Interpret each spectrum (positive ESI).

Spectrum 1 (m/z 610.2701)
143.0704: 15 "C7H11O3+", 163.1116: 63 "C11H15O+", 173.0959: 20 "C12H13O+", 187.1119: 11 "C13H15O+", 191.1065: 35 "C12H15O2+", 205.1227: 18 "C13H17O2+", 215.1065: 23 "C14H15O2+", 233.1171: 100 "C14H17O3+", 251.1272: 24 "C14H19O4+", 269.1381: 33 "C14H21O5+"
ID: Likely formula C26H40O15 ([M+NH4]+, ion C26H44NO15+). RT 4.2 min.

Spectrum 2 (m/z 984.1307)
81.0339: 7 "C5H5O+", 109.0287: 12 "C6H5O2+", 277.0343: 100 "C13H9O7+", 303.0132: 86, 305.0283: 5 "C14H9O8+", 319.0098: 9, 333.0244: 14 "C15H9O9+", 351.0345: 44 "C15H11O10+", 477.0664: 13 "C21H17O13+", 797.0819: 44 "C35H25O22+"
ID: Composition C42H34NO27+; not identified further. Likely class: Tannins. RT 4.3 min.
Structure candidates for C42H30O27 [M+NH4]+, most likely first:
- COC(=O)C(=O)CC1C(=O)OC2C3COC(=O)c4cc(O)c(O)c(O)c4-c4c(cc(O)c(O)c4O)C(=O)OC2C(OC(=O)c2cc(O)c(O)c4c2C1C(=O)O4)C(OC(=O)c1cc(O)c(O)c(O)c1)O3, p=0.08
- COC(=O)C1(O)C(=O)C2=C3C(=O)OC(C2O)C(C2OC(=O)c4cc(O)c(O)c(O)c4-c4c(cc(O)c(O)c4O)C(=O)OCC2OC(=O)c2cc(O)c(O)c(O)c2)OC(=O)c2cc(O)c(O)c(O)c2C31, p=0.04
- something else, p=0.88

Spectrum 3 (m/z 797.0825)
69.0341: 9 "C4H5O+", 81.0341: 15 "C5H5O+", 109.0286: 12 "C6H5O2+", 277.0342: 100 "C13H9O7+", 303.0133: 84, 319.0093: 9, 333.0249: 7 "C15H9O9+", 351.0338: 33 "C15H11O10+", 477.0684: 5 "C21H17O13+", 747.1089: 6
ID: Composition C35H25O22+; not identified further. Likely class: Tannins. RT 4.3 min.

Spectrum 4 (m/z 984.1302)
81.0340: 11 "C5H5O+", 109.0288: 13 "C6H5O2+", 127.0391: 7 "C6H7O3+", 277.0341: 85 "C13H9O7+", 303.0132: 100, 319.0090: 6, 333.0236: 12 "C15H9O9+", 351.0345: 41 "C15H11O10+", 477.0659: 10 "C21H17O13+", 797.0816: 46 "C35H25O22+"
ID: Composition C42H34NO27+; not identified further. RT 4.3 min.
Structure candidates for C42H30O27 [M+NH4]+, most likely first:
- COC(=O)C(=O)CC1C(=O)OC2C3COC(=O)c4cc(O)c(O)c(O)c4-c4c(cc(O)c(O)c4O)C(=O)OC2C(OC(=O)c2cc(O)c(O)c4c2C1C(=O)O4)C(OC(=O)c1cc(O)c(O)c(O)c1)O3, p=0.08
- COC(=O)C1(O)C(=O)C2=C3C(=O)OC(C2O)C(C2OC(=O)c4cc(O)c(O)c(O)c4-c4c(cc(O)c(O)c4O)C(=O)OCC2OC(=O)c2cc(O)c(O)c(O)c2)OC(=O)c2cc(O)c(O)c(O)c2C31, p=0.04
- something else, p=0.88

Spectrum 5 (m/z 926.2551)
97.0289: 29 "C5H5O2+", 137.0234: 60 "C7H5O3+", 139.0389: 13 "C7H7O3+", 155.0338: 94 "C7H7O4+", 163.0389: 84 "C9H7O3+", 167.0338: 100 "C8H7O4+", 231.0651: 17 "C13H11O4+", 259.0606: 6 "C14H11O5+", 277.0705: 51 "C14H13O6+", 295.0812: 12 "C14H15O7+"
ID: Likely formula C40H44O24 ([M+NH4]+, ion C40H48NO24+). RT 4.3 min.

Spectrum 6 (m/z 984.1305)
69.0340: 9 "C4H5O+", 81.0340: 14 "C5H5O+", 109.0287: 13 "C6H5O2+", 127.0391: 10 "C6H7O3+", 277.0340: 100 "C13H9O7+", 303.0129: 91, 333.0244: 11 "C15H9O9+", 351.0351: 45 "C15H11O10+", 477.0656: 12 "C21H17O13+", 797.0825: 57 "C35H25O22+"
ID: Composition C42H34NO27+; not identified further. RT 4.3 min.
Structure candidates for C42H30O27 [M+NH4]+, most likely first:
- COC(=O)C(=O)CC1C(=O)OC2C3COC(=O)c4cc(O)c(O)c(O)c4-c4c(cc(O)c(O)c4O)C(=O)OC2C(OC(=O)c2cc(O)c(O)c4c2C1C(=O)O4)C(OC(=O)c1cc(O)c(O)c(O)c1)O3, p=0.08
- COC(=O)C1(O)C(=O)C2=C3C(=O)OC(C2O)C(C2OC(=O)c4cc(O)c(O)c(O)c4-c4c(cc(O)c(O)c4O)C(=O)OCC2OC(=O)c2cc(O)c(O)c(O)c2)OC(=O)c2cc(O)c(O)c(O)c2C31, p=0.04
- something else, p=0.88

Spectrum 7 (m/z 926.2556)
97.0290: 24 "C5H5O2+", 137.0234: 65 "C7H5O3+", 139.0394: 12 "C7H7O3+", 155.0338: 88 "C7H7O4+", 163.0389: 70 "C9H7O3+", 165.0181: 10 "C8H5O4+", 167.0338: 100 "C8H7O4+", 231.0644: 10 "C13H11O4+", 277.0703: 50 "C14H13O6+", 295.0808: 18 "C14H15O7+"
ID: Likely formula C40H44O24 ([M+NH4]+, ion C40H48NO24+). RT 4.4 min.

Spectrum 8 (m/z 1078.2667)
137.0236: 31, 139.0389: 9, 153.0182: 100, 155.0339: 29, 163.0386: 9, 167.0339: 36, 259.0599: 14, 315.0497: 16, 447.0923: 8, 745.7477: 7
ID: Unknown. RT 4.4 min.

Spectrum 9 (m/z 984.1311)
81.0342: 13 "C5H5O+", 109.0288: 16 "C6H5O2+", 127.0392: 10 "C6H7O3+", 235.0233: 11 "C11H7O6+", 277.0343: 100 "C13H9O7+", 303.0134: 85, 333.0231: 17 "C15H9O9+", 351.0340: 23 "C15H11O10+", 477.0635: 12, 797.0823: 72 "C35H25O22+"
ID: Composition C42H34NO27+; not identified further. Likely class: Tannins. RT 4.4 min.
Structure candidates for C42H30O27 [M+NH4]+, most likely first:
- COC(=O)C(=O)CC1C(=O)OC2C3COC(=O)c4cc(O)c(O)c(O)c4-c4c(cc(O)c(O)c4O)C(=O)OC2C(OC(=O)c2cc(O)c(O)c4c2C1C(=O)O4)C(OC(=O)c1cc(O)c(O)c(O)c1)O3, p=0.08
- COC(=O)C1(O)C(=O)C2=C3C(=O)OC(C2O)C(C2OC(=O)c4cc(O)c(O)c(O)c4-c4c(cc(O)c(O)c4O)C(=O)OCC2OC(=O)c2cc(O)c(O)c(O)c2)OC(=O)c2cc(O)c(O)c(O)c2C31, p=0.04
- something else, p=0.88

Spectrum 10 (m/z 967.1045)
153.0182: 41 "C7H5O4+", 277.0342: 100 "C13H9O7+", 303.0135: 26, 351.0371: 9
ID: Composition C42H31O27+; not identified further. Likely class: Tannins. RT 4.5 min.

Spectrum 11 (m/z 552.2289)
97.0288: 17 "C5H5O2+", 115.0392: 10 "C5H7O3+", 153.0182: 59 "C7H5O4+", 171.0285: 8 "C7H7O5+", 285.0603: 100 "C12H13O8+"
ID: Likely formula C23H34O14 ([M+NH4]+, ion C23H38NO14+). RT 4.5 min.

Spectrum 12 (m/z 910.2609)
97.0288: 31 "C5H5O2+", 111.0444: 6 "C6H7O2+", 137.0233: 56 "C7H5O3+", 139.0388: 13 "C7H7O3+", 147.0440: 78 "C9H7O2+", 155.0338: 89 "C7H7O4+", 167.0338: 100 "C8H7O4+", 215.0703: 14 "C13H11O3+", 261.0755: 48 "C14H13O5+", 279.0862: 14 "C14H15O6+"
ID: Likely formula C40H44O23 ([M+NH4]+, ion C40H48NO23+). RT 4.5 min.

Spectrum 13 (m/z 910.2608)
97.0288: 27 "C5H5O2+", 137.0233: 52 "C7H5O3+", 139.0389: 11 "C7H7O3+", 147.0440: 71 "C9H7O2+", 155.0338: 85 "C7H7O4+", 167.0338: 100 "C8H7O4+", 215.0702: 12 "C13H11O3+", 243.0649: 6 "C14H11O4+", 261.0756: 48 "C14H13O5+", 279.0862: 12 "C14H15O6+"
ID: Likely formula C40H44O23 ([M+NH4]+, ion C40H48NO23+). RT 4.5 min.

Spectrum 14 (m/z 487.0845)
137.0233: 1 "C7H5O3+", 185.0419: 25 "C6H10NaO5+", 324.0239: 5 "C15H9NaO7+•", 325.0319: 14 "C15H10NaO7+", 487.0846: 100 "C21H20NaO12+ (precursor)"
ID: Composition C21H20NaO12+; not identified further. Likely class: Flavonoids. May be an in-source fragment. RT 4.6 min.

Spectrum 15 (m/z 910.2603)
97.0288: 28 "C5H5O2+", 137.0233: 49 "C7H5O3+", 139.0391: 9 "C7H7O3+", 147.0440: 73 "C9H7O2+", 155.0338: 80 "C7H7O4+", 159.0810: 5 "C11H11O+", 167.0339: 100 "C8H7O4+", 215.0707: 11 "C13H11O3+", 261.0758: 47 "C14H13O5+", 279.0869: 11 "C14H15O6+"
ID: Likely formula C40H44O23 ([M+NH4]+, ion C40H48NO23+). RT 4.6 min.

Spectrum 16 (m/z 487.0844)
185.0420: 15 "C6H10NaO5+", 324.0232: 6 "C15H9NaO7+•", 325.0317: 24 "C15H10NaO7+", 487.0846: 100 "C21H20NaO12+ (precursor)"
ID: Composition C21H20NaO12+; not identified further. Likely class: Flavonoids. May be an in-source fragment. RT 4.6 min.

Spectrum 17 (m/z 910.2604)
97.0288: 19 "C5H5O2+", 137.0233: 48 "C7H5O3+", 139.0388: 8 "C7H7O3+", 147.0439: 81 "C9H7O2+", 155.0339: 79 "C7H7O4+", 167.0338: 100 "C8H7O4+", 215.0694: 13 "C13H11O3+", 261.0761: 41 "C14H13O5+", 279.0857: 13 "C14H15O6+", 835.0853: 5
ID: Likely formula C40H44O23 ([M+NH4]+, ion C40H48NO23+). RT 4.6 min.

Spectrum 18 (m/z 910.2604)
97.0289: 9 "C5H5O2+", 137.0233: 55 "C7H5O3+", 139.0390: 12 "C7H7O3+", 147.0441: 100 "C9H7O2+", 155.0338: 88 "C7H7O4+", 167.0339: 86 "C8H7O4+", 243.0646: 10 "C14H11O4+", 261.0758: 9 "C14H13O5+", 279.0865: 6 "C14H15O6+"
ID: Likely formula C40H44O23 ([M+NH4]+, ion C40H48NO23+). RT 4.6 min.

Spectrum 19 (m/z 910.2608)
97.0287: 11 "C5H5O2+", 137.0236: 58 "C7H5O3+", 139.0385: 11 "C7H7O3+", 147.0440: 100 "C9H7O2+", 155.0338: 80 "C7H7O4+", 167.0339: 82 "C8H7O4+", 215.0701: 8 "C13H11O3+", 243.0650: 7 "C14H11O4+", 261.0757: 15 "C14H13O5+", 279.0857: 7 "C14H15O6+"
ID: Likely formula C40H44O23 ([M+NH4]+, ion C40H48NO23+). RT 4.7 min.

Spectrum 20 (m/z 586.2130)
97.0288: 18 "C5H5O2+", 115.0392: 10 "C5H7O3+", 153.0182: 66 "C7H5O4+", 171.0286: 9 "C7H7O5+", 267.0496: 4 "C12H11O7+", 285.0602: 100 "C12H13O8+"
ID: Likely formula C26H32O14 ([M+NH4]+, ion C26H36NO14+). Likely class: Benzene and substituted derivatives. RT 4.7 min.

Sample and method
Sample origin: Euphorbia jansenvillensis
Instrument: Orbitrap Fusion
This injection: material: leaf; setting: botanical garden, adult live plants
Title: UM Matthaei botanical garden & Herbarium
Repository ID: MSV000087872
